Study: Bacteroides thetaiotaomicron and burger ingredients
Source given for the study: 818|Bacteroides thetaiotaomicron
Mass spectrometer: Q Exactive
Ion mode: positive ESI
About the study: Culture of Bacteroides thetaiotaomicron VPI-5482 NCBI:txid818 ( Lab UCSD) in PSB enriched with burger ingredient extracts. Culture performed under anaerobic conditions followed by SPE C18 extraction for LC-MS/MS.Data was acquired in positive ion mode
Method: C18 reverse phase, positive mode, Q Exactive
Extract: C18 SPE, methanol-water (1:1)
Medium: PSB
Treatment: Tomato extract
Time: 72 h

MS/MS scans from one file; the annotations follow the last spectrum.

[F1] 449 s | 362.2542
67.055:43[C5H7+] 69.070:100[C5H9+] 79.055:44[C6H7+] 81.070:48[C6H9+] 93.070:49[C7H9+] 95.086:40[C7H11+] 97.065:85[C6H9O+] 137.096:41[C9H13O+] 195.138:52[C12H19O2+ (loss of C6H17NO4)] 223.133:56 251.165:45[C15H23O3+ (loss of C3H13NO3)] 273.185:45[C18H25O2+ (loss of H11NO4)] 291.196:97[C18H27O3+ (loss of H9NO3)] 309.207:52[C18H29O4+ (loss of 2 H2O + NH3)]
[F2] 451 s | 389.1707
138.092:3 166.086:6[C9H12NO2+] 172.039:20[C10H6NO2+] 204.066:100[C11H10NO3+ (loss of C9H15NO3)] 357.145:13[C19H21N2O5+ (loss of CH4O)]
[F3] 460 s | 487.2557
70.065:100[C4H8N+] 85.029:4 86.097:35[C5H12N+] 104.053:2 116.071:48[C5H10NO2+] 120.081:10[C8H10N+] 145.050:3 183.149:3 229.155:98[C11H21N2O3+] 231.113:10[C13H15N2O2+] 263.141:2 356.162:2
[F4] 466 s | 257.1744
71.086:12[C5H11+ (loss of C9H14O4)] 79.054:12[C6H7+ (loss of C8H18O4)] 95.086:10[C7H11+ (loss of C7H14O4)] 97.065:23[C6H9O+ (loss of C8H16O3)] 99.081:11[C6H11O+ (loss of C8H14O3)] 113.060:17[C6H9O2+ (loss of C8H16O2)] 119.086:10[C9H11+ (loss of C5H14O4)] 125.060:13[C7H9O2+ (loss of C7H16O2)] 127.112:12[C8H15O+ (loss of C6H10O3)] 161.133:11[C12H17+ (loss of C2H8O4)] 175.148:12[C13H19+ (loss of CH6O4)] 193.159:100[C13H21O+ (loss of CH2O2 + H2O)] 221.154:78[C14H21O2+ (loss of 2 H2O)] 239.164:32[C14H23O3+ (loss of H2O)]
[F5] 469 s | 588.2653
69.034:7[C4H5O+] 85.029:74[C4H5O2+] 97.029:18[C5H5O2+] 109.029:7[C6H5O2+] 127.039:28[C6H7O3+] 145.050:39[C6H9O4+] 159.081:11[C11H11O+] 163.060:6[C6H11O5+] 173.060:6[C11H9O2+] 173.097:6[C12H13O+] 191.070:6[C11H11O3+] 201.127:19[C14H17O+] 229.123:100[C15H17O2+] 247.133:93[C15H19O3+]
[F6] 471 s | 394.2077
69.034:29[C4H5O+] 69.070:62[C5H9+] 81.034:19[C5H5O+] 85.029:100[C4H5O2+] 87.008:28[C3H3O3+] 97.029:45[C5H5O2+] 99.044:20[C5H7O2+] 105.018:67[C3H5O4+] 109.029:29[C6H5O2+] 111.081:30[C7H11O+] 111.117:33[C8H15+] 127.039:81[C6H7O3+] 145.049:21[C6H9O4+] 323.149:33[C17H23O6+ (loss of H9NO3)]
[F7] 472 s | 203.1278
55.055:9[C4H7+ (loss of C6H12O4)] 69.070:29[C5H9+ (loss of C5H10O4)] 79.055:10[C6H7+ (loss of C4H12O4)] 81.070:36[C6H9+ (loss of C4H10O4)] 93.070:23[C7H9+ (loss of C3H10O4)] 95.086:16[C7H11+ (loss of C3H8O4)] 97.065:18[C6H9O+ (loss of C4H10O3)] 97.101:23[C7H13+ (loss of C3H6O4)] 111.117:12[C8H15+ (loss of C2H4O4)] 121.101:79[C9H13+ (loss of CH6O4)] 139.112:100[C9H15O+ (loss of CH2O2 + H2O)] 149.096:9[C10H13O+ (loss of 3 H2O)] 185.117:15 203.128:44[C10H19O4+ (precursor)]
[F8] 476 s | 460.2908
67.055:3 81.070:4[C6H9+] 84.045:47[C4H6NO+] 93.070:3 95.086:3 102.055:20[C4H8NO2+] 107.086:3 109.102:3 119.086:11[C9H11+] 125.096:3 130.050:100[C5H8NO3+] 148.061:100[C5H10NO4+] 277.217:17[C18H29O2+ (loss of C5H13NO6)] 295.226:6[C18H31O3+ (loss of C5H11NO5)]
[F9] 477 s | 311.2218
67.055:34[C5H7+] 71.086:42[C5H11+] 93.070:22[C7H9+] 95.086:35[C7H11+] 99.081:26[C6H11O+] 109.101:53[C8H13+] 119.086:19[C9H11+ (loss of C9H20O4)] 139.112:100[C9H15O+ (loss of C9H16O3)] 151.112:53[C10H15O+ (loss of C8H16O3)] 155.107:41 165.128:41[C11H17O+ (loss of C7H14O3)] 173.118:26 275.201:30 293.211:91[C18H29O3+ (loss of H2O)]
[F10] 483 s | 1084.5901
61.029:17[C2H5O2+] 81.070:15[C6H9+] 85.029:100[C4H5O2+] 91.039:37[C3H7O3+] 97.029:39[C5H5O2+] 99.081:19[C6H11O+] 127.039:58[C6H7O3+] 133.101:11[C10H13+] 145.050:83[C6H9O4+] 163.060:51[C6H11O5+] 255.211:19[C19H27+] 325.113:12[C12H21O10+] 383.331:59[C27H43O+] 401.340:20
[F11] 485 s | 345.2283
57.034:18[C3H5O+] 81.070:22[C6H9+] 93.070:18[C7H9+] 95.086:40[C7H11+] 107.086:15[C8H11+] 109.065:17[C7H9O+] 109.101:26[C8H13+] 123.080:39[C8H11O+] 149.096:15[C10H13O+ (loss of C8H20O5)] 155.107:14[C9H15O2+ (loss of C9H18O4)] 186.113:52 221.153:23 273.185:20[C18H25O2+ (loss of H8O4)] 291.196:100[C18H27O3+ (loss of 3 H2O)]
[F12] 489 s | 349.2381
79.055:29[C6H7+] 81.070:57[C6H9+] 93.070:32[C7H9+] 95.086:40[C7H11+] 105.070:34[C8H9+] 107.086:45[C8H11+] 119.086:48[C9H11+] 131.085:35[C10H11+] 133.101:46[C10H13+] 145.101:60[C11H13+] 159.117:33[C12H15+ (loss of C9H18O4)] 257.190:47[C18H25O+ (loss of C3H8O3)] 275.201:62[C18H27O2+ (loss of C3H6O2)] 349.238:100[C21H33O4+ (precursor)]
[F13] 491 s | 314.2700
57.070:11[C4H9+] 67.055:7[C5H7+] 70.065:8[C4H8N+] 81.070:10[C6H9+] 93.070:5[C7H9+] 95.086:6[C7H11+] 109.101:5[C8H13+] 121.102:4[C9H13+ (loss of C9H23NO3)] 135.117:4[C10H15+ (loss of C8H21NO3)] 139.112:5[C9H15O+ (loss of C9H21NO2)] 177.055:18 278.249:21[C18H32NO+ (loss of 2 H2O)] 296.259:45[C18H34NO2+ (loss of H2O)] 314.269:100[C18H36NO3+ (precursor)]
[F14] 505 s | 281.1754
81.070:21[C6H9+] 91.054:19[C7H7+ (loss of C9H18O4)] 93.070:20[C7H9+ (loss of C9H16O4)] 95.086:19[C7H11+ (loss of C9H14O4)] 105.070:46[C8H9+ (loss of C8H16O4)] 119.086:35[C9H11+ (loss of C7H14O4)] 129.070:20[C10H9+ (loss of C6H16O4)] 133.101:32[C10H13+ (loss of C6H12O4)] 145.101:28[C11H13+ (loss of C5H12O4)] 147.117:96[C11H15+ (loss of C5H10O4)] 161.133:65[C12H17+ (loss of C4H8O4)] 171.117:94[C13H15+ (loss of C3H10O4)] 189.128:100[C13H17O+ (loss of C3H8O3)] 263.201:39
[F15] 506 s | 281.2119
57.070:34[C4H9+] 81.070:33[C6H9+] 93.070:33[C7H9+ (loss of C10H20O3)] 95.086:38[C7H11+ (loss of C10H18O3)] 105.070:50[C8H9+ (loss of C9H20O3)] 119.086:41[C9H11+ (loss of C8H18O3)] 133.101:44[C10H13+ (loss of C7H16O3)] 137.096:37[C9H13O+ (loss of C8H16O2)] 147.117:99[C11H15+ (loss of C6H14O3)] 161.133:56[C12H17+ (loss of C5H12O3)] 171.117:100 189.127:93 263.201:92[C17H27O2+ (loss of H2O)] 281.211:36[C17H29O3+ (precursor)]
[F16] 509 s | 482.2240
67.055:13[C5H7+] 95.086:7[C7H11+] 109.101:42[C8H13+] 136.972:7[C2HO7+] 137.096:6[C9H13O+] 139.112:100[C9H15O+] 151.112:6[C10H15O+] 153.999:21[C2H4NO7+] 155.107:75[C9H15O2+] 173.118:75[C9H17O3+] 193.123:6[C12H17O2+] 211.133:13[C12H19O3+] 293.212:31[C18H29O3+ (loss of C2H7NO9)] 311.221:6[C18H31O4+ (loss of C2H5NO8)]
[F17] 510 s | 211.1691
71.050:21[C4H7O+ (loss of C9H16O)] 81.070:13[C6H9+ (loss of C7H14O2)] 83.086:13[C6H11+ (loss of C7H12O2)] 93.070:14[C7H9+ (loss of C6H14O2)] 95.086:19[C7H11+ (loss of C6H12O2)] 99.044:81[C5H7O2+ (loss of C8H16)] 107.086:20[C8H11+ (loss of C5H12O2)] 119.086:26 123.117:11[C9H15+ (loss of C4H8O2)] 133.101:50[C10H13+ (loss of C3H10O2)] 135.117:100[C10H15+ (loss of C3H8O2)] 141.091:22[C8H13O2+ (loss of C5H10)] 175.148:69[C13H19+ (loss of 2 H2O)] 193.159:11[C13H21O+ (loss of H2O)]
[F18] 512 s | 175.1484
55.055:3[C4H7+ (loss of C9H12)] 69.070:5[C5H9+ (loss of C8H10)] 81.070:13[C6H9+ (loss of C7H10)] 91.054:3[C7H7+ (loss of C6H12)] 93.070:4[C7H9+ (loss of C6H10)] 95.086:12[C7H11+ (loss of C6H8)] 105.070:17[C8H9+ (loss of C5H10)] 107.086:7[C8H11+ (loss of C5H8)] 119.086:45[C9H11+ (loss of C4H8)] 133.101:52[C10H13+ (loss of C3H6)] 145.102:2 147.117:9[C11H15+ (loss of C2H4)] 160.125:2 175.148:100[C13H19+ (precursor)]
[F19] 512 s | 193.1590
71.050:3 81.070:5[C6H9+ (loss of C7H12O)] 93.070:16[C7H9+ (loss of C6H12O)] 95.086:6[C7H11+ (loss of C6H10O)] 105.070:6[C8H9+ (loss of C5H12O)] 107.086:22[C8H11+ (loss of C5H10O)] 119.086:19[C9H11+ (loss of C4H10O)] 123.117:4[C9H15+ (loss of C4H6O)] 133.101:35[C10H13+ (loss of C3H8O)] 135.117:100[C10H15+ (loss of C3H6O)] 137.096:4[C9H13O+ (loss of C4H8)] 147.117:4[C11H15+ (loss of C2H6O)] 175.148:44[C13H19+ (loss of H2O)] 193.159:17[C13H21O+ (precursor)]
[F20] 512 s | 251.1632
67.055:7[C5H7+ (loss of C10H16O3)] 79.054:6[C6H7+ (loss of C9H16O3)] 81.070:10[C6H9+ (loss of C9H14O3)] 93.070:10[C7H9+ (loss of C8H14O3)] 95.086:4[C7H11+ (loss of C8H12O3)] 107.086:5[C8H11+ (loss of C7H12O3)] 131.086:8[C10H11+ (loss of C5H12O3)] 135.117:7[C10H15+ (loss of C5H8O3)] 159.117:10[C12H15+ (loss of C3H8O3)] 173.133:6[C13H17+ (loss of C2H6O3)] 187.148:5[C14H19+ (loss of CH2O2 + H2O)] 191.143:6[C13H19O+ (loss of C2H4O2)] 233.154:9[C15H21O2+ (loss of H2O)] 251.163:100[C15H23O3+ (precursor)]

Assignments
F1 (362.2542): C18H36NO6+; most likely C18H32O6 as [M+NH4]+. No structure assigned.
Candidates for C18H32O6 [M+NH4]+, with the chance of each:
- delta14-9-PhytoF, CCC(O)C=CC(O)C1CC(O)C(CCCCCCCC(=O)O)O1 0.05
- delta10-13-PhytoF, CCC1OC(C(O)C=CC(O)CCCCCCCC(=O)O)CC1O 0.04
- delta14-10-PhytoF, CCC(O)C=CC1OC(C(O)CCCCCCCC(=O)O)CC1O 0.04
- FA 18:2+4O, CCC(O)C1CC(O)C(C=CC(O)CCCCCCCC(=O)O)O1 0.03
- other 0.84
F2 (389.1707): C20H25N2O6+; most likely C20H24N2O6 as [M+H]+. No structure assigned.
F3 (487.2557): The ion is C25H35N4O6+.
F4 (257.1744): The ion is C14H25O4+.
F5 (588.2653): C27H42NO13+; most likely C27H38O13 as [M+NH4]+. No structure assigned.
F6 (394.2077): C17H32NO9+; most likely C17H28O9 as [M+NH4]+. No structure assigned.
Candidates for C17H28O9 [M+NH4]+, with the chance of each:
- C=CCCCCCCOC1OC(COC(=O)CC(=O)O)C(O)C(O)C1O (in silico) 0.14
- other 0.86
F7 (203.1278): Neutral formula C10H18O4 ([M+H]+); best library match Sebacic acid, SMILES O=C(O)CCCCCCCCC(=O)O.
F8 (460.2908): C23H42NO8+; most likely C23H41NO8 as [M+H]+. No structure assigned. Class: Carboxylic acids and derivatives.
F9 (311.2218): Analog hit: FA 18:3;O | [M+H]+ | delta +15.9949 | +O. That gives C18H30O4 ([M+H]+). Treat the relationship as a lead only.
F10 (1084.5901): C51H90NO23+; most likely C51H86O23 as [M+NH4]+. No structure assigned.
F11 (345.2283): The ion is C18H33O6+. Another ion of the same compound would help confirm this.
F12 (349.2381): The ion is C21H33O4+.
F13 (314.2700): The ion is C18H36NO3+.
F14 (281.1754): The ion is C16H25O4+.
Candidates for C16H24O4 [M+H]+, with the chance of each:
- CC1CCCC=CC2CC(O)CC2C(O)C=CC(=O)O1 0.07
- other 0.93
F15 (281.2119): Level 3: related to FA 18:3;O, with -CH2 (-14.0157 Da). That gives C17H28O3 ([M+H]+). The formula is firmer than the structure.
F16 (482.2240): Best formula C20H32O12 as [M+NH4]+; not identified further.
F17 (211.1691): C13H23O2+; most likely C13H22O2 as [M+H]+. No structure assigned.
F18 (175.1484): The ion is C13H19+.
F19 (193.1590): C13H21O+; most likely C13H20O as [M+H]+. No structure assigned.
Candidates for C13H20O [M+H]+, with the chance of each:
- Ionone, CC(=O)C=CC1C(C)=CCCC1(C)C 0.10
- 1-(3-methyl-6-prop-1-en-2-ylcyclohex-2-en-1-yl)propan-2-one, C=C(C)C1CCC(C)=CC1CC(C)=O 0.05
- pseudoionone, CC(=O)C=CC=C(C)CCC=C(C)C 0.04
- other 0.81
F20 (251.1632): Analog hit: Rupestonic acid | C=C(C(=O)O)C1CCC(C)C2CC(=O)C(C)=C2C1 | [M+H]+ | delta +2.0157 | +H2. Ion C15H23O3+, neutral C15H22O3. The link is tentative.
